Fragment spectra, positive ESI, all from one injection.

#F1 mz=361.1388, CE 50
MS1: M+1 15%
strong (>30%): 213.1018 [C13H13N2O+ (C5H8O5 lost)] 255.1128 [C15H15N2O2+ (C3H6O4 lost)] 273.1231 [C15H17N2O3+ (C3H4O3 lost)] 283.1076 [C16H15N2O3+ (C2H6O3 lost)] 301.1178 [C16H17N2O4+ (C2H4O2 lost)]
medium (5-30%): 185.1060 198.0792 199.0863 [C12H11N2O+ (C6H10O5 lost)] 199.1224 [C13H15N2+ (C5H6O6 lost)] 200.0942 [C12H12N2O+•] 214.1109 227.0816 [C13H11N2O2+ (C5H10O4 lost)] 227.1179 [C14H15N2O+ (C4H6O5 lost)] 228.0900 240.0896 241.0977 [C14H13N2O2+ (C4H8O4 lost)] 271.1086 315.1346 [C17H19N2O4+ (CH2O2 lost)] 333.1451 [C17H21N2O5+ (CO lost)] 343.1285 [C18H19N2O5+ (H2O lost)] 361.1377 [C18H21N2O6+ precursor]
weak (<5%): 134.0608 138.0546 170.0841 178.0862 182.0962 201.1032 209.0073 212.0936 239.0820 [C14H11N2O2+ (C4H10O4 lost)] 242.1058 243.1110 245.1276 272.1168 273.0852 297.1243
Call: Ion C18H21N2O6+, likely [M+H]+ of C18H20N2O6; structure open. Retention time: 1.6 min.
Structure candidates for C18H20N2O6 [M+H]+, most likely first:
  CC1=C(CCC(=O)O)C(=Cc2[nH]c(C=O)c(C)c2CCC(=O)O)NC1=O (in silico): 0.09
  Cc1c(-c2[nH]c(C=O)c(CCC(=O)O)c2C)[nH]c(C=O)c1CCC(=O)O (in silico): 0.03
  Cc1c(C=O)[nH]c(-c2[nH]c(C=O)c(C)c2CCC(=O)O)c1CCC(=O)O (in silico): 0.03
  other: 0.85

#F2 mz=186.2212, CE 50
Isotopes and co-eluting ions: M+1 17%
strong (>30%): 57.0698 [C4H9+ (C8H19N lost)] 71.0855 [C5H11+ (C7H17N lost)] 186.2214 [C12H28N+ precursor]
medium (5-30%): 43.0542 [C3H7+ (C9H21N lost)] 43.9085 147.1547
Call: The ion is C12H28N+. Likely class: Organonitrogen compounds. Retention time: 1.5 min.

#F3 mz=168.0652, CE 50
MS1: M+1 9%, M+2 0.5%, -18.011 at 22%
strong (>30%): 150.0549 [C8H8NO2+ (H2O lost)]
medium (5-30%): 67.0542 [C5H7+ (C3H3NO3 lost)] 94.0650 [C6H8N+ (C2H2O3 lost)] 122.0600 [C7H8NO+ (CH2O2 lost)] 168.0654 [C8H10NO3+ precursor]
weak (<5%): 106.0650
Call: Ion C8H10NO3+, likely [M+H]+ of C8H9NO3; structure open. Likely class: Pyridines and derivatives. Retention time: 1.8 min.
Structure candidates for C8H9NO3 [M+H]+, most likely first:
  Pyridoxal, Cc1ncc(CO)c(C=O)c1O: 0.15
  other: 0.85

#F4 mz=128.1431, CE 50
strong (>30%): 46.0651 [C2H8N+ (C6H10 lost)] 55.0542 [C4H7+ (C4H11N lost)] 83.0856 [C6H11+ (C2H7N lost)] 128.1437 [C8H18N+ precursor]
Call: Ion C8H18N+, likely [M+H]+ of C8H17N; structure open. Retention time: 1.6 min.
Structure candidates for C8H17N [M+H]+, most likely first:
  N,N-Dimethylcyclohexanamine, CN(C)C1CCCCC1: 0.30
  N-Ethylcyclohexylamine, CCNC1CCCCC1: 0.08
  other: 0.62

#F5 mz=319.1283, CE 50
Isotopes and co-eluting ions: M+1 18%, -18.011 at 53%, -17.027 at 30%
strong (>30%): 226.0741 [C13H10N2O2+•] 227.1187 [C14H15N2O+ (C2H4O4 lost)] 240.0903 241.0972 [C14H13N2O2+ (C2H6O3 lost)] 255.1128 [C15H15N2O2+ (CH2O2 + H2O lost)] 256.0966 [C15H14NO3+ (CH5NO2 lost)] 283.1070 [C16H15N2O3+ (2 H2O lost)] 302.1016 [C16H16NO5+ (NH3 lost)]
medium (5-30%): 55.0179 [C3H3O+] 67.0545 [C5H7+] 74.0250 84.8829 92.0493 [C6H6N+] 134.0598 [C8H8NO+ (C8H11NO4 lost)] 138.0549 [C7H8NO2+ (C9H11NO3 lost)] 140.1004 162.0550 [C9H8NO2+ (C7H11NO3 lost)] 182.0965 [C13H12N+ (C3H7NO5 lost)] 186.0920 [C12H12NO+ (C4H7NO4 lost)] 198.0774 199.1242 200.1076 [C13H14NO+ (C3H5NO4 lost)] 210.0922 211.0869 [C13H11N2O+ (C3H8O4 lost)] 212.0948 [C13H12N2O+•] 213.1028 [C13H13N2O+ (C3H6O4 lost)] 214.0876 218.0130 225.0663 [C13H9N2O2+ (C3H10O3 lost)] 227.0823 [C13H11N2O2+ (C3H8O3 lost)] 228.1015 [C14H14NO2+ (C2H5NO3 lost)] 229.0957 239.0809 [C14H11N2O2+ (C2H8O3 lost)] 284.0919 [C16H14NO4+ (H2O + NH3 lost)] 301.1184 [C16H17N2O4+ (H2O lost)]
Call: The ion is C16H19N2O5+. Retention time: 1.6 min.

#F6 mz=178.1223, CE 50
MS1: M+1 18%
strong (>30%): 163.0990 [C10H13NO+•] 178.1223 [C11H16NO+ precursor]
medium (5-30%): 57.0572 107.0490 [C7H7O+ (C4H9N lost)]
weak (<5%): 125.0873 162.0906
Call: The ion is C11H16NO+. Retention time: 1.6 min.

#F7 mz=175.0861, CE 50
strong (>30%): 130.0648 [C9H8N+ (CH3NO lost)] 132.0446 [C8H6NO+ (C2H5N lost)] 157.0750 [C10H9N2+ (H2O lost)] 158.0601 [C10H8NO+ (NH3 lost)]
Call: The ion is C10H11N2O+. Retention time: 1.6 min.

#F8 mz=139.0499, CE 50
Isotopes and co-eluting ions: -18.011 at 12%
strong (>30%): 121.0395 [C6H5N2O+ (H2O lost)]
medium (5-30%): 93.0446 [C5H5N2+ (CH2O2 lost)]
weak (<5%): 92.1105 139.0502 [C6H7N2O2+ precursor]
Call: Ion C6H7N2O2+, likely [M+H]+ of C6H6N2O2; structure open. Retention time: 1.6 min.
Structure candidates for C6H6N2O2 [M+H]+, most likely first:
  Nicoxamat, O=C(NO)c1cccnc1: 0.35
  Urocanic acid, O=C(O)C=Cc1cnc[nH]1: 0.12
  O=C(CO)c1cnccn1 (in silico): 0.03
  other: 0.50

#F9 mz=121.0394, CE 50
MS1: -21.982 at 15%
strong (>30%): 93.0446 [C5H5N2+ (CO lost)] 121.0395 [C6H5N2O+ precursor]
weak (<5%): 66.0339 [C4H4N+ (C2HNO lost)] 74.0787
Call: The ion is C6H5N2O+. Retention time: 1.7 min.

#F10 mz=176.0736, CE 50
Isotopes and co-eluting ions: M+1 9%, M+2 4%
strong (>30%): 55.0542 [C4H7+ (C3H7NO2S lost)] 58.9949 [C2H3S+ (C5H11NO2 lost)] 72.0807 87.0262 [C4H7S+ (C3H7NO2 lost)] 159.0474 [C7H11O2S+ (NH3 lost)]
medium (5-30%): 44.9793 [CHS+ (C6H13NO2 lost)] 53.0386 74.0059 [C2H4NS+ (C5H10O2 lost)] 76.0215 86.9899 [C3H3OS+ (C4H11NO lost)] 105.0002 113.0421 [C6H9S+ (CH5NO2 lost)] 130.0686 [C6H12NS+ (CH2O2 lost)] 176.0740 [C7H14NO2S+ precursor]
weak (<5%): 42.0337 [C2H4N+ (C5H10O2S lost)] 57.0572 61.0787 71.0731 79.0544 [C6H7+ (CH7NO2S lost)] 85.0106 90.9673 96.0807 104.9923 120.0112 [C3H6NO2S+ (C4H8 lost)] 131.1341
Call: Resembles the [M+H]+ spectrum of S-allyl-L-cysteine (C=CCSCC(N)C(=O)O, m/z 162.0583); the precursor differs by +CH2. Likely C7H13NO2S, observed as [M+H]+. The formula is firmer than the structure. Retention time: 2.0 min.

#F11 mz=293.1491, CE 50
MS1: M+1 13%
strong (>30%): 148.0391 [C8H6NO2+ (C7H15NO2 lost)]
medium (5-30%): 60.0807 [C3H10N+] 125.0049 128.9534 174.0551 [C10H8NO2+ (C5H13NO2 lost)] 234.0750 [C12H12NO4+ (C3H9N lost)] 293.1488 [C15H21N2O4+ precursor]
Call: The ion is C15H21N2O4+. Retention time: 1.8 min.

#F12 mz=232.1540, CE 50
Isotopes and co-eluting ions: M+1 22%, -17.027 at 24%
strong (>30%): 85.0282 [C4H5O2+ (C7H17NO2 lost)]
medium (5-30%): 101.0514 124.0251 184.9922
Call: The ion is C11H22NO4+. Retention time: 1.9 min.

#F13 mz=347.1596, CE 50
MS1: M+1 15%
strong (>30%): 255.1127 [C15H15N2O2+ (C3H8O3 lost)] 297.1237 [C17H17N2O3+ (CH6O2 lost)]
medium (5-30%): 81.0700 [C6H9+] 140.0581 199.1219 [C13H15N2+ (C5H8O5 lost)] 210.0919 [C14H12NO+ (C4H11NO4 lost)] 211.0868 [C13H11N2O+ (C5H12O4 lost)] 225.0784 [C14H11NO2+•] 227.0787 227.1176 [C14H15N2O+ (C4H8O4 lost)] 239.0827 240.0881 269.1278 [C16H17N2O2+ (C2H6O3 lost)] 280.0963 [C17H14NO3+ (CH9NO2 lost)] 315.1347 317.8086
Call: Tentative composition C18H23N2O5+. Retention time: 1.4 min.

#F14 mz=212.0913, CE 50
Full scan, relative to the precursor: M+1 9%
strong (>30%): 58.0650 [C3H8N+ (C7H6O4 lost)] 124.0759 [C7H10NO+ (C3H4O3 lost)] 152.0704 [C8H10NO2+ (C2H4O2 lost)] 166.0853 [C9H12NO2+ (CH2O2 lost)] 212.0913 [C10H14NO4+ precursor]
medium (5-30%): 55.0179 [C3H3O+ (C7H11NO3 lost)] 92.0495 [C6H6N+ (C4H8O4 lost)] 97.0655 [C6H9O+ (C4H5NO3 lost)] 150.0911 [C9H12NO+ (CH2O3 lost)] 151.0629 [C8H9NO2+•] 184.0963 [C9H14NO3+ (CO lost)] 194.0816 [C10H12NO3+ (H2O lost)]
Call: The ion is C10H14NO4+. Retention time: 1.4 min.

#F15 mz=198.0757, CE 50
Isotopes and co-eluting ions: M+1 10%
strong (>30%): 91.0548 [C7H7+ (C2H5NO4 lost)] 92.0493 [C6H6N+ (C3H6O4 lost)] 138.0548 [C7H8NO2+ (C2H4O2 lost)] 152.0707 [C8H10NO2+ (CH2O2 lost)]
medium (5-30%): 174.9922
Call: The ion is C9H12NO4+. Retention time: 1.4 min.

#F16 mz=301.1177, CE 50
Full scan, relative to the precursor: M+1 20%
strong (>30%): 227.1180 [C14H15N2O+ (C2H2O3 lost)] 255.1126 [C15H15N2O2+ (CH2O2 lost)]
medium (5-30%): 182.0963 [C13H12N+ (C3H5NO4 lost)] 197.0682 198.0769 [C9H12NO4+ (C7H5N lost)] 199.1223 [C13H15N2+ (C3H2O4 lost)] 210.0910 [C14H12NO+ (C2H5NO3 lost)] 211.0863 [C13H11N2O+ (C3H6O3 lost)] 212.0919 [C10H14NO4+ (C6H3N lost)] 213.1022 [C13H13N2O+ (C3H4O3 lost)] 225.0667 226.0734 [C13H10N2O2+•] 227.0820 [C13H11N2O2+ (C3H6O2 lost)] 240.0889 [C14H12N2O2+•] 241.0971 [C14H13N2O2+ (C2H4O2 lost)] 283.1078 [C16H15N2O3+ (H2O lost)] 301.1183 [C16H17N2O4+ precursor]
weak (<5%): 65.0386 92.0493 120.0444 167.0726 168.0812 183.0915 184.0972 185.1081 187.0861 195.0689 199.0863 209.1073 229.0966 237.1025 238.0873 239.0805 [C14H11N2O2+ (C2H6O2 lost)] 257.1293 268.0851 273.1251
Call: The ion is C16H17N2O4+. Retention time: 1.6 min.

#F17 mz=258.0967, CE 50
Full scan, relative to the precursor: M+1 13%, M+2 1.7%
strong (>30%): 152.0705 [C8H10NO2+ (C3H6O4 lost)] 180.0650 [C9H10NO3+ (C2H6O3 lost)]
medium (5-30%): 55.0178 [C3H3O+] 61.0608 92.0494 [C6H6N+ (C5H10O6 lost)] 120.0442 [C7H6NO+ (C4H10O5 lost)] 138.0552 [C7H8NO2+ (C4H8O4 lost)] 148.0402 154.0501 [C7H8NO3+ (C4H8O3 lost)] 160.9423 166.0497 [C8H8NO3+ (C3H8O3 lost)] 198.0761 [C9H12NO4+ (C2H4O2 lost)] 208.0613 212.0919 [C10H14NO4+ (CH2O2 lost)] 240.0877
Call: Ion C11H16NO6+, likely [M+H]+ of C11H15NO6; structure open. Likely class: Carboxylic acids and derivatives. Retention time: 1.4 min.
Structure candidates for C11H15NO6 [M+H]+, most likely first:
  COC(=O)CCC(C#N)(CCC(=O)O)C(=O)OC (in silico): 0.09
  COC(=O)C(CC(=O)O)C1N=CCCC1C(=O)O: 0.05
  COC(=O)C1C(C(=O)O)C2CCC1N2C(=O)OC: 0.03
  other: 0.83

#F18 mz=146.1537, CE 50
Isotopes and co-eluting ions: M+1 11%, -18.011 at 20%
strong (>30%): 44.0494 [C2H6N+ (C6H14O lost)] 86.0963 [C5H12N+ (C3H8O lost)] 146.1538 [C8H20NO+ precursor]
medium (5-30%): 57.0698 [C4H9+ (C4H11NO lost)] 72.0809 [C4H10N+ (C4H10O lost)] 128.1433 [C8H18N+ (H2O lost)]
Call: Ion C8H20NO+, likely [M+H]+ of C8H19NO; structure open. Likely class: Organonitrogen compounds. Retention time: 1.6 min.
Structure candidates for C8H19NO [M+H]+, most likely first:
  N,N-dibutylhydroxylamine, CCCCN(O)CCCC: 0.07
  4-(butylamino)butan-2-ol, CCCCNCCC(C)O: 0.06
  other: 0.87

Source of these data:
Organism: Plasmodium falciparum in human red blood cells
Mass spectrometer: Thermo Orbitrap Exploris 240
Strain: PfD7-GFP
Health: infected
Dose: 41 µM
Time: 12 h
Material: red blood cells
Run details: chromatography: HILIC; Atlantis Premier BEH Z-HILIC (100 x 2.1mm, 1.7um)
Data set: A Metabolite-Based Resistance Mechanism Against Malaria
